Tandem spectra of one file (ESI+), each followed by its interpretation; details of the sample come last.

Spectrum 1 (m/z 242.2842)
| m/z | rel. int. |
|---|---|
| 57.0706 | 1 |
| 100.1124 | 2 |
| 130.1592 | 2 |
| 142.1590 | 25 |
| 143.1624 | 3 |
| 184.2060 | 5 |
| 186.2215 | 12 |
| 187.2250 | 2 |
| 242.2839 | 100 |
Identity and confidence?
C16H36N, seen as [M]+; assigned to Tetrabutylammonium, CCCC[N+](CCCC)(CCCC)CCCC. Likely class: Organonitrogen compounds. Estimated probability 0.97. RT 337 s.
Annotated peaks: 242.2839 C16H36N+ precursor; 186.2215 C12H28N+ (loss of C4H8); 184.2060 C12H26N+ (loss of C4H10); 142.1590 C9H20N+ (loss of C7H16); 130.1592 C8H20N+ (loss of C8H16); 100.1124 C6H14N+ (loss of C10H22); 57.0706 C4H9+ (*CCCC)
Structure candidates for C16H36N [M]+, most likely first: Tetrabutylammonium, CCCC[N+](CCCC)(CCCC)CCCC: 97%; none of these: 3%

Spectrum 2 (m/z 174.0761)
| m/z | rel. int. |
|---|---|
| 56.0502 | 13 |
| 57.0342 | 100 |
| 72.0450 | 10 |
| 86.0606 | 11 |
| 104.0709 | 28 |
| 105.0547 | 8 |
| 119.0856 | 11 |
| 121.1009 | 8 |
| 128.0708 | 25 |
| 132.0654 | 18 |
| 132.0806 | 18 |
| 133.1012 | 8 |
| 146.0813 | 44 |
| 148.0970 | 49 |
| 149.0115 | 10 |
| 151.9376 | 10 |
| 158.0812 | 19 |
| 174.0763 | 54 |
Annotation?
The ion is C7H12NO4+. Estimated probability 0.98. RT 338 s.
Annotated peaks: 174.0763 C7H12NO4+ precursor; 146.0813 C6H12NO3+ (loss of CO); 132.0654 C5H10NO3+ (loss of C2H2O); 128.0708 C6H10NO2+ (loss of CH2O2); 105.0547 C4H9O3+ (loss of C3H3NO); 104.0709 C4H10NO2+ (loss of C3H2O2); 86.0606 C4H8NO+ (loss of C3H4O3); 72.0450 C3H6NO+ (loss of C4H6O3); 57.0342 C3H5O+ (loss of C4H7NO3); 56.0502 C3H6N+ (loss of C4H6O4)

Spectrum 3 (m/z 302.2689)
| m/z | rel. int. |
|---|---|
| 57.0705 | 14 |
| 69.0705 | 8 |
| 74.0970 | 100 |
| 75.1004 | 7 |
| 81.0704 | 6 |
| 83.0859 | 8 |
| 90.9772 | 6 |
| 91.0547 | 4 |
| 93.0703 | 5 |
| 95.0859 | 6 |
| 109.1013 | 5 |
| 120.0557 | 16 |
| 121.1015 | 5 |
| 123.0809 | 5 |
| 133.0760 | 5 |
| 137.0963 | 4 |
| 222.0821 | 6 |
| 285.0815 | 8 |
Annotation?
The ion is C17H36NO3+. Estimated probability 0.98. RT 339 s.
Annotated peaks: 137.0963 C9H13O+ (loss of C8H23NO2); 123.0809 C8H11O+ (loss of C9H25NO2); 121.1015 C9H13+ (loss of C8H23NO3); 109.1013 C8H13+ (loss of C9H23NO3); 95.0859 C7H11+; 93.0703 C7H9+; 83.0859 C6H11+; 81.0704 C6H9+; 69.0705 C5H9+; 57.0705 C4H9+

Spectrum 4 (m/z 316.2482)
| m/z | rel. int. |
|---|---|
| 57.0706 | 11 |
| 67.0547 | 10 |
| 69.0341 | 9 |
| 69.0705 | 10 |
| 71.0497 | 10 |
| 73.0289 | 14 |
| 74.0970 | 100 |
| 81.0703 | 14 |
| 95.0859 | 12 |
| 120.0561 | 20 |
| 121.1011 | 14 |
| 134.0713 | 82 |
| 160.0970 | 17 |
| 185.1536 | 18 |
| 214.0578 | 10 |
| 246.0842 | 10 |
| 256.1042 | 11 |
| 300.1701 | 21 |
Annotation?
The ion is C17H34NO4+. Estimated probability 0.97. RT 339 s.
Annotated peaks: 185.1536 C11H21O2+ (loss of C6H13NO2); 160.0970 C7H14NO3+ (loss of C10H20O); 121.1011 C9H13+ (loss of C8H21NO4); 95.0859 C7H11+; 81.0703 C6H9+; 73.0289 C3H5O2+; 71.0497 C4H7O+; 69.0705 C5H9+; 69.0341 C4H5O+; 67.0547 C5H7+; 57.0706 C4H9+

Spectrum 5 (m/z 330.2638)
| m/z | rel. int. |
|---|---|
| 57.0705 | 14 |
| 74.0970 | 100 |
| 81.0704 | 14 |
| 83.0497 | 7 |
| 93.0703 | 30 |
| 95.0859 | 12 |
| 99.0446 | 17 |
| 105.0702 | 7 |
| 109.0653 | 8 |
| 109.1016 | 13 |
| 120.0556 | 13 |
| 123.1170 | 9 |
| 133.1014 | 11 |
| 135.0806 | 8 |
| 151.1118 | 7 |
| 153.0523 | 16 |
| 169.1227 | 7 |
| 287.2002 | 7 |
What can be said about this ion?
The ion is C18H36NO4+. Estimated probability 0.99. RT 340 s.
Annotated peaks: 169.1227 C10H17O2+ (loss of C8H19NO2); 151.1118 C10H15O+ (loss of C8H21NO3); 135.0806 C9H11O+ (loss of C9H25NO3); 133.1014 C10H13+ (loss of C8H23NO4); 123.1170 C9H15+; 109.1016 C8H13+; 109.0653 C7H9O+; 105.0702 C8H9+; 99.0446 C5H7O2+; 95.0859 C7H11+; 93.0703 C7H9+; 83.0497 C5H7O+; 81.0704 C6H9+; 57.0705 C4H9+

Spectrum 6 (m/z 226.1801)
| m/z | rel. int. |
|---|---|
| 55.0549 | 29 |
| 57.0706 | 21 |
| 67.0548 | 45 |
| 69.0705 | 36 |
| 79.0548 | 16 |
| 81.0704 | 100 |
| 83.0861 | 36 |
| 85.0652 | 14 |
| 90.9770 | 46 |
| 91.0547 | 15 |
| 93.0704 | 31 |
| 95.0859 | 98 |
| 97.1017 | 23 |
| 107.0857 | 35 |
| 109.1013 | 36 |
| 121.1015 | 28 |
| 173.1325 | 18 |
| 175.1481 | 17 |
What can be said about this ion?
The ion is C13H24NO2+. Estimated probability 1.00. RT 341 s.
Annotated peaks: 173.1325 C13H17+ (loss of 2 H2O + NH3); 121.1015 C9H13+ (loss of C4H11NO2); 109.1013 C8H13+ (loss of C5H11NO2); 107.0857 C8H11+ (loss of C5H13NO2); 97.1017 C7H13+ (loss of C6H11NO2); 95.0859 C7H11+ (loss of C6H13NO2); 93.0704 C7H9+ (loss of C6H15NO2); 91.0547 C7H7+ (loss of C6H17NO2); 85.0652 C5H9O+ (loss of C8H15NO); 83.0861 C6H11+ (loss of C7H13NO2); 81.0704 C6H9+ (loss of C7H15NO2); 79.0548 C6H7+ (loss of C7H17NO2); 69.0705 C5H9+ (loss of C8H15NO2); 67.0548 C5H7+ (loss of C8H17NO2); 57.0706 C4H9+ (loss of C9H15NO2); 55.0549 C4H7+ (loss of C9H17NO2)

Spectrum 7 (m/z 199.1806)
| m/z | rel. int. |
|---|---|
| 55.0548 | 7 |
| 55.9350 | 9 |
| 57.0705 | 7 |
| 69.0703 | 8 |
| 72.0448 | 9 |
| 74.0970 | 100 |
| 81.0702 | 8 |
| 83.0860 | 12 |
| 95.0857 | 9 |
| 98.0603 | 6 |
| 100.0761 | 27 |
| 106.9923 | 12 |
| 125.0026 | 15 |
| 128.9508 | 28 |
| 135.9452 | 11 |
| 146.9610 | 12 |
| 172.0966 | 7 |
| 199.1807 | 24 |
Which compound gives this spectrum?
Likely formula C11H22N2O ([M+H]+, ion C11H23N2O+). Likely class: Organic carbonic acids and derivatives. Estimated probability 0.94. RT 342 s.
Annotated peaks: 199.1807 C11H23N2O+ precursor; 100.0761 C5H10NO+ (loss of C6H13N); 98.0603 C5H8NO+ (loss of C6H15N); 95.0857 C7H11+ (loss of C4H12N2O); 83.0860 C6H11+ (loss of C5H12N2O); 81.0702 C6H9+ (loss of C5H14N2O); 74.0970 C4H12N+ (loss of C7H11NO); 72.0448 C3H6NO+ (loss of C8H17N); 69.0703 C5H9+ (loss of C6H14N2O); 57.0705 C4H9+ (loss of C7H14N2O); 55.0548 C4H7+ (loss of C7H16N2O)
Structure candidates for C11H22N2O [M+H]+, most likely first: 3-cyclohexyl-1,1-diethylurea, CCN(CC)C(=O)NC1CCCCC1: 45%; none of these: 55%

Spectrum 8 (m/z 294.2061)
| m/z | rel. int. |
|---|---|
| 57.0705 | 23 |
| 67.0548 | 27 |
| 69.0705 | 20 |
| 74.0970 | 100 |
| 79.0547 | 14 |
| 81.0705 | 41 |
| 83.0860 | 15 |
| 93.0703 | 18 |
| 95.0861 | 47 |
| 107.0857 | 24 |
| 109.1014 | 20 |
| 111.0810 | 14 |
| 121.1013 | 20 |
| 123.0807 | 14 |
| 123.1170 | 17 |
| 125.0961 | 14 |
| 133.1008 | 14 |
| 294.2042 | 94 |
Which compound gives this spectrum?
No confident match or formula. RT 342 s.

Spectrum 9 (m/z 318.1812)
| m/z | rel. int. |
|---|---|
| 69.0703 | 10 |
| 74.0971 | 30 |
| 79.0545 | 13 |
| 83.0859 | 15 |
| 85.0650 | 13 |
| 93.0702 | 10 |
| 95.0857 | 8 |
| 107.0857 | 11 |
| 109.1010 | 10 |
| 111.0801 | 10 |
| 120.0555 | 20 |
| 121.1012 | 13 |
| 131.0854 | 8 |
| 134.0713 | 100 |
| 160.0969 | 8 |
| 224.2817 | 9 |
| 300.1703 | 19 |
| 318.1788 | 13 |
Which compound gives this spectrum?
Ion formula probably C17H24N3O3+. Estimated probability 0.53. RT 342 s.
Annotated peaks: 318.1788 C17H24N3O3+ precursor; 160.0969 C7H14NO3+ (loss of C10H10N2); 134.0713 C7H8N3+ (loss of C10H16O3); 131.0854 C10H11+ (loss of C7H13N3O3); 121.1012 C9H13+ (loss of C8H11N3O3); 120.0555 C6H6N3+ (loss of C11H18O3); 111.0801 C7H11O+; 109.1010 C8H13+; 107.0857 C8H11+; 95.0857 C7H11+; 93.0702 C7H9+; 85.0650 C5H9O+; 83.0859 C6H11+; 79.0545 C6H7+; 74.0971 C4H12N+; 69.0703 C5H9+

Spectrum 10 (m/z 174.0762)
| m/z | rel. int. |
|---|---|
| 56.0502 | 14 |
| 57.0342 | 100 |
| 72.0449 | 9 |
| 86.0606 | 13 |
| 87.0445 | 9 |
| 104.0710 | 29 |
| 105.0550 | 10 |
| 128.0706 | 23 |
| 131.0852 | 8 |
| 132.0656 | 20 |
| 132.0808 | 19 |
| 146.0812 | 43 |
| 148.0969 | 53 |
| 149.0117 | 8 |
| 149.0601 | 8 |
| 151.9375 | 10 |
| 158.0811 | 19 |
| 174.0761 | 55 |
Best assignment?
The ion is C7H12NO4+. Estimated probability 0.98. RT 344 s.
Annotated peaks: 174.0761 C7H12NO4+ precursor; 146.0812 C6H12NO3+ (loss of CO); 132.0656 C5H10NO3+ (loss of C2H2O); 128.0706 C6H10NO2+ (loss of CH2O2); 105.0550 C4H9O3+ (loss of C3H3NO); 104.0710 C4H10NO2+ (loss of C3H2O2); 87.0445 C4H7O2+ (loss of C3H5NO2); 86.0606 C4H8NO+ (loss of C3H4O3); 72.0449 C3H6NO+ (loss of C4H6O3); 57.0342 C3H5O+ (loss of C4H7NO3); 56.0502 C3H6N+ (loss of C4H6O4)

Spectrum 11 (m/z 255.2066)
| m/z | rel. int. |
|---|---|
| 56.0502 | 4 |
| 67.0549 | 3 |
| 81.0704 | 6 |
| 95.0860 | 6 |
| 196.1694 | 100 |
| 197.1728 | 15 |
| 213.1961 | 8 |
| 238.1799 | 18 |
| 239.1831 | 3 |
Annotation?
The ion is C14H27N2O2+. Estimated probability 0.96. RT 346 s.
Annotated peaks: 213.1961 C12H25N2O+ (loss of C2H2O); 196.1694 C12H22NO+ (loss of C2H5NO); 95.0860 C7H11+ (loss of C7H16N2O2); 81.0704 C6H9+ (loss of C8H18N2O2)

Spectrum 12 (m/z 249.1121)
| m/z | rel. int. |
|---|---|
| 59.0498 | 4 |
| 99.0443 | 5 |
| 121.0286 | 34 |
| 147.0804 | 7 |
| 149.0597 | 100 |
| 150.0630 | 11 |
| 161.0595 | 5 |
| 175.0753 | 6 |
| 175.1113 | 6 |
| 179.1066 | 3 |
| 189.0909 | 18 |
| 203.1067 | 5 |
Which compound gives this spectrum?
Likely formula C14H16O4 ([M+H]+, ion C14H17O4+). Estimated probability 0.92. RT 349 s.
Annotated peaks: 203.1067 C13H15O2+ (loss of CH2O2); 189.0909 C12H13O2+ (loss of C2H4O2); 175.0753 C11H11O2+ (loss of C3H6O2); 161.0595 C10H9O2+ (loss of C4H8O2); 149.0597 C9H9O2+ (loss of C5H8O2); 147.0804 C10H11O+ (loss of C4H6O3); 121.0286 C7H5O2+ (loss of C7H12O2); 99.0443 C5H7O2+ (loss of C9H10O2); 59.0498 C3H7O+ (loss of C11H10O3)

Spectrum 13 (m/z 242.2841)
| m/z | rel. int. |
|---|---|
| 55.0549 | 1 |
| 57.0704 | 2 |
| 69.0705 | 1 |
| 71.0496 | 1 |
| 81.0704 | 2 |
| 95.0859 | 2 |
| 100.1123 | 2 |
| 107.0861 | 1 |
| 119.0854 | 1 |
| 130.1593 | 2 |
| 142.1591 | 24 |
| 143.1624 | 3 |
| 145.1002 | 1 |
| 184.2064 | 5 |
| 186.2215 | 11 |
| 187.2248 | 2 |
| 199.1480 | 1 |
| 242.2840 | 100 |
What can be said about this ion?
C16H36N, seen as [M]+; assigned to Tetrabutylammonium, CCCC[N+](CCCC)(CCCC)CCCC. Estimated probability 0.91. RT 349 s.
Annotated peaks: 242.2840 C16H36N+ precursor; 186.2215 C12H28N+ (loss of C4H8); 184.2064 C12H26N+ (loss of C4H10); 142.1591 C9H20N+ (loss of C7H16); 130.1593 C8H20N+ (loss of C8H16); 100.1123 C6H14N+ (loss of C10H22); 69.0705 C5H9+ (loss of C11H27N); 57.0704 C4H9+ (*CCCC); 55.0549 C4H7+ (loss of C12H29N)
Structure candidates for C16H36N [M]+, most likely first: Tetrabutylammonium, CCCC[N+](CCCC)(CCCC)CCCC: 91%; none of these: 9%

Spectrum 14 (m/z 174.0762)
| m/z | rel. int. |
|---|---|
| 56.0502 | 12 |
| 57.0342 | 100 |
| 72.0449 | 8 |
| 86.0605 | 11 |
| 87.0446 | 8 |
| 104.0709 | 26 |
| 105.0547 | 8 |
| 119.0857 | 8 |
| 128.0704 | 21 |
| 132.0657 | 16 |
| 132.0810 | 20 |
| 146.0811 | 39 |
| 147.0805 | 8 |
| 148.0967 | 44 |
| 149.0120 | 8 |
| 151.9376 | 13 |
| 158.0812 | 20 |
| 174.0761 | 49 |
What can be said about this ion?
The ion is C7H12NO4+. Estimated probability 0.98. RT 351 s.
Annotated peaks: 174.0761 C7H12NO4+ precursor; 146.0811 C6H12NO3+ (loss of CO); 132.0657 C5H10NO3+ (loss of C2H2O); 128.0704 C6H10NO2+ (loss of CH2O2); 105.0547 C4H9O3+ (loss of C3H3NO); 104.0709 C4H10NO2+ (loss of C3H2O2); 87.0446 C4H7O2+ (loss of C3H5NO2); 86.0605 C4H8NO+ (loss of C3H4O3); 72.0449 C3H6NO+ (loss of C4H6O3); 57.0342 C3H5O+ (loss of C4H7NO3); 56.0502 C3H6N+ (loss of C4H6O4)

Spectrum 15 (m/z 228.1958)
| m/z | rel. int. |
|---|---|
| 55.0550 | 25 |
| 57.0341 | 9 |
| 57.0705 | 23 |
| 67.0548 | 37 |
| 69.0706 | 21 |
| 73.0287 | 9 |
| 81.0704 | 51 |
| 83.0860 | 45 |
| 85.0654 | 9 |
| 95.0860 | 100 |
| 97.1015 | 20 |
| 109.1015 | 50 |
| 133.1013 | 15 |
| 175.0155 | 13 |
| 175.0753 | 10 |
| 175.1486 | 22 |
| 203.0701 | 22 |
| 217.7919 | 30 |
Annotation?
The ion is C13H26NO2+. Estimated probability 1.00. RT 351 s.
Annotated peaks: 175.1486 C13H19+ (loss of 2 H2O + NH3); 133.1013 C10H13+ (loss of C3H13NO2); 109.1015 C8H13+ (loss of C5H13NO2); 97.1015 C7H13+ (loss of C6H13NO2); 95.0860 C7H11+ (loss of C6H15NO2); 85.0654 C5H9O+ (loss of C8H17NO); 83.0860 C6H11+ (loss of C7H15NO2); 81.0704 C6H9+ (loss of C7H17NO2); 73.0287 C3H5O2+ (loss of C10H21N); 69.0706 C5H9+ (loss of C8H17NO2); 67.0548 C5H7+ (loss of C8H19NO2); 57.0705 C4H9+ (loss of C9H17NO2); 57.0341 C3H5O+ (loss of C10H21NO); 55.0550 C4H7+ (loss of C9H19NO2)

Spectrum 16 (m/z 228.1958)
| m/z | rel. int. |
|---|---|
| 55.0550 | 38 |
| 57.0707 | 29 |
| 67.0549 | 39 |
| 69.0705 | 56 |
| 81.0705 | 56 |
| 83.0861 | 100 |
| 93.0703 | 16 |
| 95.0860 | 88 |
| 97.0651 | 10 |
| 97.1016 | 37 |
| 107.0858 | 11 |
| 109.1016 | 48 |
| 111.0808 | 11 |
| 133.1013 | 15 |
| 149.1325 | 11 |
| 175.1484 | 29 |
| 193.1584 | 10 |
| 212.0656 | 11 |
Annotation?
The ion is C13H26NO2+. Estimated probability 1.00. RT 357 s.
Annotated peaks: 193.1584 C13H21O+ (loss of H2O + NH3); 175.1484 C13H19+ (loss of 2 H2O + NH3); 149.1325 C11H17+ (loss of C2H9NO2); 133.1013 C10H13+ (loss of C3H13NO2); 111.0808 C7H11O+ (loss of C6H15NO); 109.1016 C8H13+ (loss of C5H13NO2); 107.0858 C8H11+ (loss of C5H15NO2); 97.1016 C7H13+ (loss of C6H13NO2); 97.0651 C6H9O+ (loss of C7H17NO); 95.0860 C7H11+ (loss of C6H15NO2); 93.0703 C7H9+ (loss of C6H17NO2); 83.0861 C6H11+ (loss of C7H15NO2); 81.0705 C6H9+ (loss of C7H17NO2); 69.0705 C5H9+ (loss of C8H17NO2); 67.0549 C5H7+ (loss of C8H19NO2); 57.0707 C4H9+ (loss of C9H17NO2); 55.0550 C4H7+ (loss of C9H19NO2)

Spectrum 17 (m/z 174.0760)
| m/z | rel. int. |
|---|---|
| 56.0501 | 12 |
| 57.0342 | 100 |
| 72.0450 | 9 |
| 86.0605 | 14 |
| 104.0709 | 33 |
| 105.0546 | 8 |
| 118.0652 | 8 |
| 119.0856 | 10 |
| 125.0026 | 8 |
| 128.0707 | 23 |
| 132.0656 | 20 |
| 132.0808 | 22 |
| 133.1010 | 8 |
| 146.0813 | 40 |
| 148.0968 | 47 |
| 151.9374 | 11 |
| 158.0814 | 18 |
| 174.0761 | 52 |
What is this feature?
The ion is C7H12NO4+. Estimated probability 0.98. RT 357 s.
Annotated peaks: 174.0761 C7H12NO4+ precursor; 146.0813 C6H12NO3+ (loss of CO); 132.0656 C5H10NO3+ (loss of C2H2O); 128.0707 C6H10NO2+ (loss of CH2O2); 105.0546 C4H9O3+ (loss of C3H3NO); 104.0709 C4H10NO2+ (loss of C3H2O2); 86.0605 C4H8NO+ (loss of C3H4O3); 72.0450 C3H6NO+ (loss of C4H6O3); 57.0342 C3H5O+ (loss of C4H7NO3); 56.0501 C3H6N+ (loss of C4H6O4)

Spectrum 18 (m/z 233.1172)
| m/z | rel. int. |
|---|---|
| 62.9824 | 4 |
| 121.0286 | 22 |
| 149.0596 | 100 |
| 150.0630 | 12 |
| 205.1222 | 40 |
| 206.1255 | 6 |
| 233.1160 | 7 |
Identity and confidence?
The ion is C14H17O3+. Likely class: Organooxygen compounds. Estimated probability 1.00. RT 358 s.
Annotated peaks: 233.1160 C14H17O3+ precursor; 205.1222 C13H17O2+ (loss of CO); 149.0596 C9H9O2+ (loss of C5H8O); 121.0286 C7H5O2+ (loss of C7H12O)

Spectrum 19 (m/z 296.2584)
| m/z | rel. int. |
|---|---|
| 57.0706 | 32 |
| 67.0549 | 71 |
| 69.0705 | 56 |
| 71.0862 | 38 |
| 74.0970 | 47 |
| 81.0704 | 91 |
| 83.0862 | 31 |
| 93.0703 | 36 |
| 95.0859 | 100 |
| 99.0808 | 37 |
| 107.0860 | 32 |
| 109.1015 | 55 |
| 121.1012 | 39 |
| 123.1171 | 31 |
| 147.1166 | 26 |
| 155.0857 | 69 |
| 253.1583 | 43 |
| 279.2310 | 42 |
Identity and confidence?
Ion formula probably C18H34NO2+. Estimated probability 0.79. RT 359 s.
Annotated peaks: 147.1166 C11H15+ (loss of C7H19NO2); 123.1171 C9H15+ (loss of C9H19NO2); 121.1012 C9H13+ (loss of C9H21NO2); 109.1015 C8H13+ (loss of C10H21NO2); 107.0860 C8H11+ (loss of C10H23NO2); 99.0808 C6H11O+ (loss of C12H23NO); 95.0859 C7H11+; 93.0703 C7H9+; 83.0862 C6H11+; 81.0704 C6H9+; 71.0862 C5H11+; 69.0705 C5H9+; 67.0549 C5H7+; 57.0706 C4H9+

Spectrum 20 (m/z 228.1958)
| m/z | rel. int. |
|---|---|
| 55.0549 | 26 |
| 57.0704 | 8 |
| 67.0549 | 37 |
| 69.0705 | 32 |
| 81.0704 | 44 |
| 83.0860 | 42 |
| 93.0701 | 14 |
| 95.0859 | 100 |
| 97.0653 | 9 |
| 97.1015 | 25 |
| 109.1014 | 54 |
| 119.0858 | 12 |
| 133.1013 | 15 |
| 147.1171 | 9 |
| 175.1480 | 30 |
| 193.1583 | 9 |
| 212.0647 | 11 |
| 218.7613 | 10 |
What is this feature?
The ion is C13H26NO2+. Likely class: Fatty Acyls. Estimated probability 1.00. RT 362 s.
Annotated peaks: 193.1583 C13H21O+ (loss of H2O + NH3); 175.1480 C13H19+ (loss of 2 H2O + NH3); 147.1171 C11H15+ (loss of C2H11NO2); 133.1013 C10H13+ (loss of C3H13NO2); 119.0858 C9H11+ (loss of C4H15NO2); 109.1014 C8H13+ (loss of C5H13NO2); 97.1015 C7H13+ (loss of C6H13NO2); 97.0653 C6H9O+ (loss of C7H17NO); 95.0859 C7H11+ (loss of C6H15NO2); 93.0701 C7H9+ (loss of C6H17NO2); 83.0860 C6H11+ (loss of C7H15NO2); 81.0704 C6H9+ (loss of C7H17NO2); 69.0705 C5H9+ (loss of C8H17NO2); 67.0549 C5H7+ (loss of C8H19NO2); 57.0704 C4H9+ (loss of C9H17NO2); 55.0549 C4H7+ (loss of C9H19NO2)

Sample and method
Source given for the study: environmental samples
Instrument: Q Exactive HF
Preparation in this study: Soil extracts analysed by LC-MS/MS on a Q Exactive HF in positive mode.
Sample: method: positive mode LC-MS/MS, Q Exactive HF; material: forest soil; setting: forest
Title: Tuebingen Forest Soil Meta-Metabolome
